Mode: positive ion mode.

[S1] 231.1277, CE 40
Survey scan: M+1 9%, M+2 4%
strong (>30%): 231.1275 [precursor] 101.0059 [C4H5OS+] 114.1028 [C5H12N3+] 86.0969 [C5H12N+]
medium (5-30%): 172.0791 [C8H14NOS+ (loss of CH5N3)] 214.1010 [C9H16N3OS+ (loss of NH3)] 171.0951 [C8H15N2S+ (loss of CH4N2O)] 115.0868 [C5H11N2O+] 72.0814 [C4H10N+] 73.0112 [C3H5S+]
weak (<5%): 166.0979 69.0706 98.0603 189.1059
Annotation?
Likely formula C9H18N4OS ([M+H]+, ion C9H19N4OS+). Confidence 0.99. RT = 310 s.
Candidates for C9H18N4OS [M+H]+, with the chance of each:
  0.16 CSC=CC(=O)NCCCCNC(=N)N (in silico)
  0.04 CSC=CC(=O)NC(=N)NCCCCN (in silico)
  0.80 none of these

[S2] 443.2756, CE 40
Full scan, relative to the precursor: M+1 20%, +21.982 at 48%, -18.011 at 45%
strong (>30%): 407.2536 [C22H35N2O5+ (loss of 2 H2O)] 72.0814 [C4H10N+] 443.2788 [precursor] 425.2649 [C22H37N2O6+ (loss of H2O)] 70.0657 [C4H8N+] 389.2430 [C22H33N2O4+ (loss of 3 H2O)] 213.9590 147.0439 [C9H7O2+]
medium (5-30%): 177.0547 [C10H9O3+] 371.2330 [C22H31N2O3+ (loss of H8O4)] 145.0285 [C9H5O2+] 107.0493 [C7H7O+] 218.1189 [C13H16NO2+] 109.0652 [C7H9O+]
Best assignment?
Best ion formula, uncertain: C22H39N2O7+. This ion alone may not settle the call. Confidence 0.63. RT = 310 s

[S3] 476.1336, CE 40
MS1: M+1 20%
strong (>30%): 130.0499 [C5H8NO3+] 201.0217 [C8H9O4S+] 347.0910 [C13H19N2O7S+]
medium (5-30%): 177.0331 84.0450 [C4H6NO+] 401.1010 [C16H21N2O8S+ (loss of C2H5NO2)] 168.9954 [C7H5O3S+] 170.0573 [C6H8N3O3+] 155.0339 [C7H7O4+] 244.0641 [C10H14NO4S+] 231.0435 [C8H11N2O4S+] 112.0396 [C5H6NO2+] 127.0392 [C6H7O3+] 155.0163 [C7H7O2S+]
What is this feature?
Likely formula C18H25N3O10S ([M+H]+, ion C18H26N3O10S+). Confidence 0.97. RT = 310 s

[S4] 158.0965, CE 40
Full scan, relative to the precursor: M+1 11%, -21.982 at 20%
strong (>30%): 158.0962 [precursor]
weak (<5%): 130.0653 [C9H8N+ (loss of C2H4)] 143.0731 [C10H9N+•] 132.0809 [C9H10N+ (loss of C2H2)] 112.0761
Which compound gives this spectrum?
Ion formula C11H12N+; adduct and structure open. Confidence 0.98. RT = 311 s.
Candidates, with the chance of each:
  0.30 1-ethylquinolin-1-ium, CC[n+]1cccc2ccccc21 as [M]+
  0.04 5-methyl-1a,7b-dihydro-1H-cyclopropa[c]isoquinoline, Cc1ccc2c(c1)C=NC1CC21 as [M+H]+
  0.66 none of these

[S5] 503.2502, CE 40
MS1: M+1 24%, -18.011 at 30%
strong (>30%): 503.2495 [precursor] 177.0547 [C10H9O3+] 145.0284 [C9H5O2+]
medium (5-30%): 117.0338 [C8H5O+] 149.0598 [C9H9O2+] 114.1028 [C5H12N3+] 72.0814 [C4H10N+]
weak (<5%): 216.9208 137.0596 [C8H9O2+] 157.1089 131.1290 89.0389 147.0437 178.0581
Best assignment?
Ion formula C25H35N4O7+; adduct and structure open. Confidence 0.93. RT = 311 s

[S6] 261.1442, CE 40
strong (>30%): 243.1338 [C11H19N2O4+ (loss of H2O)] 84.0450 [C4H6NO+] 86.0970 [C5H12N+] 98.0968 [C6H12N+] 197.1286 [C10H17N2O2+ (loss of CH2O2 + H2O)] 132.1019 [C6H14NO2+]
medium (5-30%): 102.0553 [C4H8NO2+] 114.0916 [C6H12NO+] 123.0809 [C8H11O+] 199.1124 216.1232 [C10H18NO4+ (loss of CH3NO)] 225.1242 [C11H17N2O3+ (loss of 2 H2O)] 245.0925 70.0657 [C4H8N+]
Annotation?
Likely formula C11H20N2O5 ([M+H]+, ion C11H21N2O5+). Class: Carboxylic acids and derivatives. Confidence 0.94. RT = 311 s.
Candidates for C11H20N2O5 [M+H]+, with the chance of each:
  0.43 glutamylisoleucine, CCC(C)C(NC(=O)C(N)CCC(=O)O)C(=O)O
  0.03 Glu-Leu, CC(C)CC(NC(=O)C(N)CCC(=O)O)C(=O)O
  0.03 gamma-Glu-Ile, CCC(C)C(NC(=O)CCC(N)C(=O)O)C(=O)O
  0.51 none of these

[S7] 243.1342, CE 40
strong (>30%): 86.0969 [C5H12N+] 84.0449 [C4H6NO+] 197.1286 [C10H17N2O2+ (loss of CH2O2)] 132.1019 [C6H14NO2+] 151.0391 [C8H7O3+ (loss of C3H12N2O)] 155.0703 [C8H11O3+ (loss of C3H8N2O)]
medium (5-30%): 140.0468 [C7H8O3+•] 181.0498 243.1351 [precursor] 137.0600 [C8H9O2+] 207.0652 225.0742 193.0495 129.0654 [C5H9N2O2+]
What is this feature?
Ion formula C11H19N2O4+; adduct and structure open. Confidence 1.00. RT = 312 s

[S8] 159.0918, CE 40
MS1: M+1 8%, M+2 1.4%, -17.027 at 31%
strong (>30%): 159.0911 [precursor] 132.0807 [C9H10N+ (loss of HCN)]
medium (5-30%): 130.0653 [C9H8N+ (loss of CH3N)] 142.0652 [C10H8N+ (loss of NH3)] 117.0576 [C8H7N+•] 115.0546 [C9H7+ (loss of CH4N2)]
weak (<5%): 118.0655 [C8H8N+ (loss of C2H3N)] 133.0844
What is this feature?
Ion formula C10H11N2+; adduct and structure open. Confidence 1.00. RT = 312 s

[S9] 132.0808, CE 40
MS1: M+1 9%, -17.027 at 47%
strong (>30%): 132.0809 [precursor] 117.0575 [C8H7N+•]
medium (5-30%): 104.9640 110.8661
Which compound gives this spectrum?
Ion formula C9H10N+; adduct and structure open. Confidence 1.00. RT = 313 s

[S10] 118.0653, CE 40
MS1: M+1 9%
strong (>30%): 118.0655 [precursor]
medium (5-30%): 91.0547 [C7H7+ (loss of HCN)]
weak (<5%): 87.9565
Annotation?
Ion formula C8H8N+; adduct and structure open. May be an in-source fragment. Confidence 0.98. RT = 314 s

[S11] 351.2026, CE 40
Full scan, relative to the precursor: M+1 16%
strong (>30%): 207.0653 [C11H11O4+] 351.2024 [precursor] 175.0391 [C10H7O3+]
medium (5-30%): 147.0441 [C9H7O2+] 119.0493 [C8H7O+] 128.1183 [C6H14N3+] 91.0547 [C7H7+] 208.0687 334.1761 [C17H24N3O4+ (loss of NH3)]
weak (<5%): 278.1383 72.0815 [C4H10N+] 277.1548 [C15H21N2O3+ (loss of C2H6N2O)] 129.1024 114.1029
Annotation?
Likely formula C17H26N4O4 ([M+H]+, ion C17H27N4O4+). Confidence 0.83. RT = 315 s.
Candidates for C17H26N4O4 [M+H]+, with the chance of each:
  0.11 CNC(=N)NCCCCNC(=O)C=Cc1cc(OC)c(O)c(OC)c1 (in silico)
  0.89 none of these

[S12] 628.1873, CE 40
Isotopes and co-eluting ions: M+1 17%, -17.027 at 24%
strong (>30%): 268.0816 [C12H14NO6+] 124.0395 [C6H6NO2+] 181.0498 [C9H9O4+]
medium (5-30%): 106.0290 [C6H4NO+] 250.0716 [C12H12NO5+] 85.0289 [C4H5O2+] 109.0287 [C6H5O2+] 81.0339 [C5H5O+] 466.1333 300.9844 300.9447
weak (<5%): 78.0344 [C5H4N+] 69.0341 [C4H5O+] 70.0656
Best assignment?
Ion formula C27H34NO16+; adduct and structure open. Confidence 0.95. RT = 315 s

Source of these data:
Sample origin: Triticum aestivum
Acquired on: Thermo Q Exactive HF-X Orbitrap
Strain: Zhoumai 22
Material: grain
Method: positive polarity, C18
Extract: 80% methanol
Sample metadata: chromatography: Reversed phase; Thermo Hypersil GOLD C18 (100 x 2.1mm, 1.9um); cultivar: ZM22
Project: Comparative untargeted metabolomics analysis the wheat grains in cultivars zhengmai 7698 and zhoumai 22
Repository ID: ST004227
